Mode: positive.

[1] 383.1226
128.0447 0.03
146.0561 1.00
147.0601 0.11
174.0530 0.04 C10H8NO2+
192.0618 0.16
Annotation: The ion is C20H19N2O6+. tR 3.2 min.
Ranked candidates for C10H9NO3 [2M+H]+: 5-hydroxyindole-3-acetic acid, O=C(O)Cc1c[nH]c2ccc(O)cc12: 0.30; (2-oxo-2,3-dihydro-1H-indol-3-yl)acetic acid, O=C(O)CC1C(O)=Nc2ccccc21: 0.12; none of these: 0.58

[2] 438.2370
119.0453 0.11
146.1642 0.04 C7H20N3+
147.0409 1.00 C7H5N3O+•
148.0496 0.09 C7H6N3O+
201.0515 0.10
204.0985 0.87 C12H14NO2+
205.1010 0.11
218.1145 0.04
256.0582 0.07
263.0642 0.04
275.1707 0.13 C16H23N2O2+ (loss of C9H9NO2)
276.1710 0.03 C20H22N+ (loss of C5H10N2O4)
292.2010 0.26 C21H26N+ (loss of C4H6N2O4)
323.0877 0.05
348.1193 0.06
Annotation: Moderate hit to Dicoumaroyl Spermidine, O=C(C=Cc1ccc(O)cc1)NCCCCNCCCNC(=O)C=Cc1ccc(O)cc1; C25H31N3O4 as [M+H]+. The formula is firmer than the structure. Belongs to Benzene and substituted derivatives. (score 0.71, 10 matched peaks). tR 3.7 min.

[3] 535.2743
86.0550 0.06
116.0659 0.31
120.0776 0.19
130.0846 0.05 C6H12NO2+
132.0616 0.46
133.0693 0.03
225.1557 0.16
227.1369 0.09 C11H19N2O3+
245.1470 1.00 C11H21N2O4+
246.1501 0.15
253.1523 0.05 C13H21N2O3+
255.1307 0.04
263.1362 0.48 C14H19N2O3+
264.1418 0.07
273.1420 0.25 C12H21N2O5+
Annotation: The ion is C26H39N4O8+. Likely class: Polypeptides. tR 3.7 min.

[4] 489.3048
86.0905 0.28
116.0685 0.20 C5H10NO2+
120.0764 0.59
121.0841 0.06 C5H13O3+
194.0824 0.03
215.1378 0.03
229.1499 0.06
233.1624 1.00 C14H21N2O+
234.1673 0.19
261.1585 0.22 C15H21N2O2+
262.1578 0.04
369.0675 0.05
Annotation: Ion C26H41N4O5+, likely [M+H]+ of C26H40N4O5; structure open. Likely class: Polypeptides. tR 4.1 min.

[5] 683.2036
296.0975 0.04
337.1044 0.31 C20H17O5+
338.1057 0.38 C27H14+•
345.1085 0.03
353.0963 1.00
354.1012 0.17
355.1074 0.05
365.1327 0.57
366.1387 0.63
367.1395 0.11
369.1824 0.03
371.0969 0.15
372.0966 0.04
387.0759 0.06
389.1078 0.11 C25H18NaO3+
683.1934 0.07
Annotation: The ion is C36H36NaO12+. tR 4.1 min.

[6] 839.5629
355.2610 0.09 C24H35O2+
356.2642 0.04
373.2730 0.08
431.2744 1.00
432.2777 0.25
433.2782 0.04
449.2847 0.07
632.4092 0.16
632.9105 0.18
633.4133 0.08
641.4174 0.03
Annotation: The ion is C48H80NaO10+. Likely class: Steroids and steroid derivatives. tR 5.0 min.

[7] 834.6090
209.1479 0.06
292.2295 0.06
337.2513 0.12
347.2185 0.13 C21H31O4+
355.2599 0.80 C24H35O2+
356.2619 0.25
373.2710 1.00 C24H37O3+
374.2740 0.50
391.2825 0.09
392.2790 0.06
426.3190 0.36 C24H44NO5+
427.3255 0.12
429.2541 0.08 C33H33+
431.2746 0.64 C26H39O5+
632.4140 0.22
632.9132 0.24
633.4084 0.12
633.9210 0.08
Annotation: The ion is C48H84NO10+. tR 5.1 min.

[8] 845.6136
159.1138 0.04
327.2304 0.03
337.2508 0.14 C24H33O+
338.2560 0.04
355.2614 0.16 C24H35O2+
357.2763 0.06 C24H37O2+
369.2768 1.00 C25H37O2+
370.2797 0.26
371.2832 0.04
387.2876 0.94 C25H39O3+
388.2912 0.22
389.2934 0.05
405.2974 0.06 C25H41O4+
Annotation: The ion is C50H85O10+. Likely class: Steroids and steroid derivatives. tR 5.7 min.
Ranked candidates for C25H42O5 [2M+H]+: Cholic Acid, Methyl Ester, COC(=O)CCC(C)C1CCC2C3C(O)CC4CC(O)CCC4(C)C3CC(O)C12C: 0.30; COC(=O)CCC(C)C1CC(O)C2C3C(O)CC4CC(O)CCC4(C)C3CCC12C: 0.04; COC(=O)CCC(C)C1CCC2C3CCC4(O)CC(O)CCC4(C)C3CC(O)C12C: 0.03; none of these: 0.63

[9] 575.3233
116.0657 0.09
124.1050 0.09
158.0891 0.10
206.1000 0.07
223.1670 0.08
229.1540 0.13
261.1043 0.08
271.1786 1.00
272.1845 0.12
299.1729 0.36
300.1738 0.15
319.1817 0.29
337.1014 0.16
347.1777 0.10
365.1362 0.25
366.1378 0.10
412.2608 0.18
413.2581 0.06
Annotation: Not annotated. tR 5.9 min.

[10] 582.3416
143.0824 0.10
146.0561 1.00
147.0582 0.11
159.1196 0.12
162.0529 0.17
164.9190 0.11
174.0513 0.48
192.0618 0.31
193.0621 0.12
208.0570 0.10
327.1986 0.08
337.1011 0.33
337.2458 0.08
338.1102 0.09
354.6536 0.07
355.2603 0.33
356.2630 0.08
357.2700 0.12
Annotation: Unassigned. tR 6.1 min.

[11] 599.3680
146.0561 0.64
147.0557 0.04
159.1141 0.05 C12H15+
174.0521 0.39 C10H8NO2+
175.0547 0.05
184.1207 0.03
192.0630 1.00 C10H10NO3+
193.0699 0.08
245.1481 0.04 C11H21N2O4+
247.1632 0.04
273.1830 0.07 C18H25O2+
319.2452 0.05 C17H35O5+
355.2604 0.66 C24H35O2+
356.2648 0.19
357.2699 0.03
Annotation: Ion C34H51N2O7+, likely [M+NH4]+ of C34H47NO7; structure open. Likely class: Steroids and steroid derivatives. tR 6.4 min.
Ranked candidates for C34H47NO7 [M+NH4]+: CC(CCC(=O)O)C1CCC2C3C(O)CC4CC(OC(=O)CC5C(=O)Nc6ccccc65)CCC4(C)C3CC(O)C12C (in silico): 0.15; none of these: 0.85

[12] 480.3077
81.0637 0.07
95.0813 0.18
98.9825 0.07 H4O4P+
142.0252 0.09 C2H9NO4P+
151.0683 0.07
155.0122 0.09
165.0838 0.06
173.1093 0.09
198.0439 0.07
199.1629 0.07
265.2542 0.18
308.2943 0.36
313.1255 0.07
337.1036 0.13
339.2878 1.00 C21H39O3+ (loss of C2H8NO4P)
340.2935 0.36
456.2496 0.07
478.3670 0.09
Annotation: Level 3: LPE 18:1 | C23H46NO7P | [M+H]+. The chain is known only by its carbons and double bonds. tR 6.8 min.

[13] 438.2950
149.0955 0.03
155.0077 0.04
175.1138 0.06
266.2818 1.00 C18H36N+ (loss of C3H9O6P)
267.2858 0.20
284.2914 0.21 C18H38NO+ (loss of C3H7O5P)
364.2559 0.09 C18H39NO4P+ (loss of C3H6O2)
370.2782 0.03
438.2958 0.03 C21H45NO6P+ (precursor)
Annotation: Ion C21H45NO6P+, likely [M+H]+ of C21H44NO6P; structure open. Likely class: Glycerophospholipids. tR 6.8 min.

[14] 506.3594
86.0912 0.25
95.0834 0.09 C7H11+
104.1026 0.35
109.1006 0.09 C8H13+
125.0069 0.07
155.0667 0.07
181.0225 0.27
183.0234 0.07
184.0702 1.00 C5H15NO4P+
190.9638 0.07
230.0397 0.08
240.0945 0.08
241.1054 0.08
295.0982 0.09
337.1024 0.07
444.1053 0.09
503.3161 0.07
506.3541 0.12 C26H53NO6P+ (precursor)
Annotation: The ion is C26H53NO6P+. Likely class: Glycerophospholipids. tR 7.1 min.

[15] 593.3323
174.0564 0.03
180.0988 0.43
181.1008 0.04
301.1522 1.00 C17H21N2O3+
302.1544 0.17
Annotation: The ion is C33H45N4O6+. Likely class: Tetrapyrroles and derivatives. tR 7.2 min.

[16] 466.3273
152.0724 0.04
155.0042 0.05
244.1016 0.03
263.1970 0.03
294.3121 1.00 C20H40N+ (loss of C3H9O6P)
295.3131 0.24
312.3209 0.24 C20H42NO+ (loss of C3H7O5P)
313.3294 0.04
324.0427 0.03
392.2862 0.05 C20H43NO4P+ (loss of C3H6O2)
414.3424 0.04
448.3156 0.04 C23H47NO5P+ (loss of H2O)
466.3317 0.05
Annotation: Ion C23H49NO6P+, likely [M+H]+ of C23H48NO6P; structure open. Likely class: Glycerophospholipids. tR 7.5 min.
Ranked candidates for C23H48NO6P [M+H]+: CCCCCCCCC=CCCCCCCCCNCCOP(=O)(O)OCC(O)CO (in silico): 0.09; none of these: 0.91

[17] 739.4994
86.0935 0.17
116.0690 0.50 C5H10NO2+
120.0759 0.50 C3H10N3O2+
233.1638 0.34 C14H21N2O+
234.1608 0.14
261.1581 0.14 C15H21N2O2+
263.1366 1.00 C14H19N2O3+
264.1415 0.13
335.2590 0.17 C24H33N+•
337.1024 0.11
346.2681 0.14
364.2832 0.16 C25H36N2+•
365.1285 0.12
459.1217 0.11
459.3560 0.79
460.3545 0.24 C32H46NO+
471.3440 0.15
477.3694 0.20 C33H49O2+
Annotation: Ion C42H67N4O7+, likely [M+H]+ of C42H66N4O7; structure open. Likely class: Carboxylic acids and derivatives. tR 8.1 min.

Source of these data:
Organism or sample type: Mus musculus
Instrument: maXis
Material: feces
Strain: C57BL/6NHsd
Data set: Letrozole Treated Mice Fecal Metabolome
Accession: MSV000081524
